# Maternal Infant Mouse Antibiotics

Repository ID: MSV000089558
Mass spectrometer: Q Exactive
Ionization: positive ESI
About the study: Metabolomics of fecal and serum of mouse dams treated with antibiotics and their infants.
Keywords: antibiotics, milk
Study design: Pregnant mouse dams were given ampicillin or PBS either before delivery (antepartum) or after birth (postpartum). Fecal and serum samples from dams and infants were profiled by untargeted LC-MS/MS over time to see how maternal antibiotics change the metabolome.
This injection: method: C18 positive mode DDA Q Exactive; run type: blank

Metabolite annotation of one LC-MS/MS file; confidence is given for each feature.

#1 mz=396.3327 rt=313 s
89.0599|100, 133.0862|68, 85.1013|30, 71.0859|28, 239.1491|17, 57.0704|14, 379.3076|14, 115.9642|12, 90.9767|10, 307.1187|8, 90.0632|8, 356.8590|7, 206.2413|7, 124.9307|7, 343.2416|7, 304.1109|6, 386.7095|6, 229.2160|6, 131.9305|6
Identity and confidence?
Ion C20H46NO6+, likely [M+NH4]+ of C20H42O6; structure open. Likely class: Organooxygen compounds. (p = 0.95).
Ranked candidates for C20H42O6 [M+NH4]+: 2-[2-[2-[2-(2-decoxyethoxy)ethoxy]ethoxy]ethoxy]ethanol, CCCCCCCCCCOCCOCCOCCOCCOCCO 0.52; CCCCC(C)CCCCOCCOCCOCCOCCOCCO 0.06; CCCCCCC(C)CCOCCOCCOCCOCCOCCO 0.05; CC(C)CCCCCCCOCCOCCOCCOCCOCCO 0.04; CCCCCC(C)CCCOCCOCCOCCOCCOCCO 0.04; other 0.29
Peaks: 57.0704 C4H9+; 71.0859 C5H11+; 85.1013 C6H13+; 89.0599 C4H9O2+; 133.0862 C6H13O3+; 239.1491 C10H23O6+; 379.3076 C20H43O6+ (loss of NH3)

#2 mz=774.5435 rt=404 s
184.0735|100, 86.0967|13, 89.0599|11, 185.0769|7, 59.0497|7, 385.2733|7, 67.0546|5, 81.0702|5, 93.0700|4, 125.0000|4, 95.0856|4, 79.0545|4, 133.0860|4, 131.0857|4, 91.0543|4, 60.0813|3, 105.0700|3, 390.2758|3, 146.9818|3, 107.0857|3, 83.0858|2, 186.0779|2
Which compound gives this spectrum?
Ion formula C45H77NO7P+; adduct and structure open. Likely class: Glycerophospholipids. (p = 0.98).
Peaks: 59.0497 C3H7O+; 67.0546 C5H7+; 79.0545 C6H7+; 81.0702 C6H9+; 86.0967 C5H12N+; 93.0700 C7H9+; 95.0856 C7H11+; 125.0000 C2H6O4P+; 184.0735 C5H15NO4P+

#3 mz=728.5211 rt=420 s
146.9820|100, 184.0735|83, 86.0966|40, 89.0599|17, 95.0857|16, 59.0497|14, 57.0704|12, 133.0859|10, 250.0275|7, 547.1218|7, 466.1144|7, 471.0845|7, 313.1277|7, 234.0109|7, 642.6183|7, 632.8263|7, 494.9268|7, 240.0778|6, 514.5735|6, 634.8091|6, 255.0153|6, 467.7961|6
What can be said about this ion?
Ion C38H76NNaO8P+, likely [M+Na]+ of C38H76NO8P; structure open. Likely class: Glycerophospholipids. Another ion of the same compound would help confirm this. (p = 0.91).
Peaks: 57.0704 C4H9+; 59.0497 C3H7O+; 86.0966 C5H12N+; 95.0857 C7H11+; 146.9820 C2H5NaO4P+

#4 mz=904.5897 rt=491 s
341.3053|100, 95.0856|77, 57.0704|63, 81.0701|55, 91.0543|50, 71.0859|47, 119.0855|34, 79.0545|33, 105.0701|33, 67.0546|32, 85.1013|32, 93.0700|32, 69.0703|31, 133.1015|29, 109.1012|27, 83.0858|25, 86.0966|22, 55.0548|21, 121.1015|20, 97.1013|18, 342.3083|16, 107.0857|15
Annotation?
Ion formula C47H87NO13P+; adduct and structure open. Likely class: Glycerophospholipids. (p = 0.93).
Peaks: 55.0548 C4H7+; 57.0704 C4H9+; 67.0546 C5H7+; 69.0703 C5H9+; 71.0859 C5H11+; 79.0545 C6H7+; 81.0701 C6H9+; 83.0858 C6H11+; 85.1013 C6H13+; 91.0543 C7H7+; 93.0700 C7H9+; 95.0856 C7H11+; 97.1013 C7H13+; 105.0701 C8H9+; 107.0857 C8H11+; 109.1012 C8H13+; 119.0855 C9H11+; 121.1015 C9H13+; 133.1015 C10H13+; 341.3053 C21H41O3+
